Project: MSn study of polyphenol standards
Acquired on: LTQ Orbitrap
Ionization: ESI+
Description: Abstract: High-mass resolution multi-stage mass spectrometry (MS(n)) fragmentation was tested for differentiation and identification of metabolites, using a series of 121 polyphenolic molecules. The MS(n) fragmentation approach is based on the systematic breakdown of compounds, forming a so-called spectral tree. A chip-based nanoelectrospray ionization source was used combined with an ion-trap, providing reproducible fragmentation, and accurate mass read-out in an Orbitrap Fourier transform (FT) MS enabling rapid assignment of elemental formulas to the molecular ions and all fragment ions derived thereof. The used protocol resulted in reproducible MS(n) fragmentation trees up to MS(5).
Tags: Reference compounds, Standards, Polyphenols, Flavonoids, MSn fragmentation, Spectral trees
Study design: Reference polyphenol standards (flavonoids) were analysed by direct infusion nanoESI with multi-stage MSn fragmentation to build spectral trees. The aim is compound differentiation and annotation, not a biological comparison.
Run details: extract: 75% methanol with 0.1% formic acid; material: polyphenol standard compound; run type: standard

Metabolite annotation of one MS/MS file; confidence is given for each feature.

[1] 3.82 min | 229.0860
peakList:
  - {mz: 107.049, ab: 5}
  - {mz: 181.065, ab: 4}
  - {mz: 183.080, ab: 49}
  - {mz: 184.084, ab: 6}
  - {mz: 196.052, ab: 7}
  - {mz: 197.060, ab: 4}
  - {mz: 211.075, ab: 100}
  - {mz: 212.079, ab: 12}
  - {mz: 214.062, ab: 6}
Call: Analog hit: (R)Semivioxanthin | COc1cc(O)c2c(O)c3c(cc2c1)CC(C)OC3=O | [M+H]+ | delta -46.0055 | -CH2O2. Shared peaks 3, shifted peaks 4. Ion C14H13O3+, neutral C14H12O3. The link is tentative.
Peak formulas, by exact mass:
m/z 183.080 C13H11O+ loss of CH2O2
m/z 197.060 C13H9O2+ loss of CH4O
m/z 211.075 C14H11O2+ loss of H2O

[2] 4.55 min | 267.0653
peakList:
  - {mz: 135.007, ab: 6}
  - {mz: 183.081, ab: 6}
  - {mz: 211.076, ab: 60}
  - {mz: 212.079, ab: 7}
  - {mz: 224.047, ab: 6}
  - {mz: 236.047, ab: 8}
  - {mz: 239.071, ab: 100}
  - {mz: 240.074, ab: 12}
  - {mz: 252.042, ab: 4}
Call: The ion is C16H11O4+.
Peak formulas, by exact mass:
m/z 183.081 C13H11O+ loss of C3O3
m/z 211.076 C14H11O2+ loss of C2O2
m/z 239.071 C15H11O3+ loss of CO

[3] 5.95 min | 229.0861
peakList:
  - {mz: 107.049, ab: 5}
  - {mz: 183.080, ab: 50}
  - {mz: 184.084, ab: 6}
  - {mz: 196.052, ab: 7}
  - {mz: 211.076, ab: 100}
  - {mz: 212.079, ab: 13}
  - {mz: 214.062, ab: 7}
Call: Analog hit: (R)Semivioxanthin | COc1cc(O)c2c(O)c3c(cc2c1)CC(C)OC3=O | [M+H]+ | delta -46.0055 | -CH2O2. 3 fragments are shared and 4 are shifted. That gives C14H12O3 ([M+H]+). The link is tentative.
Peak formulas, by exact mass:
m/z 183.080 C13H11O+ loss of CH2O2
m/z 211.076 C14H11O2+ loss of H2O

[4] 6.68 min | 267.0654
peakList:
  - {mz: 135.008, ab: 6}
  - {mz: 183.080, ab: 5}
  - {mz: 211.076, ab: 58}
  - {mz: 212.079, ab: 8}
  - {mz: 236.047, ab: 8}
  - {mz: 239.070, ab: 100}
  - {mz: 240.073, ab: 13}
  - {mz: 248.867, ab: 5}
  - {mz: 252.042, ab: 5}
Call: The ion is C16H11O4+.
Peak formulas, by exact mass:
m/z 183.080 C13H11O+ loss of C3O3
m/z 211.076 C14H11O2+ loss of C2O2
m/z 239.070 C15H11O3+ loss of CO
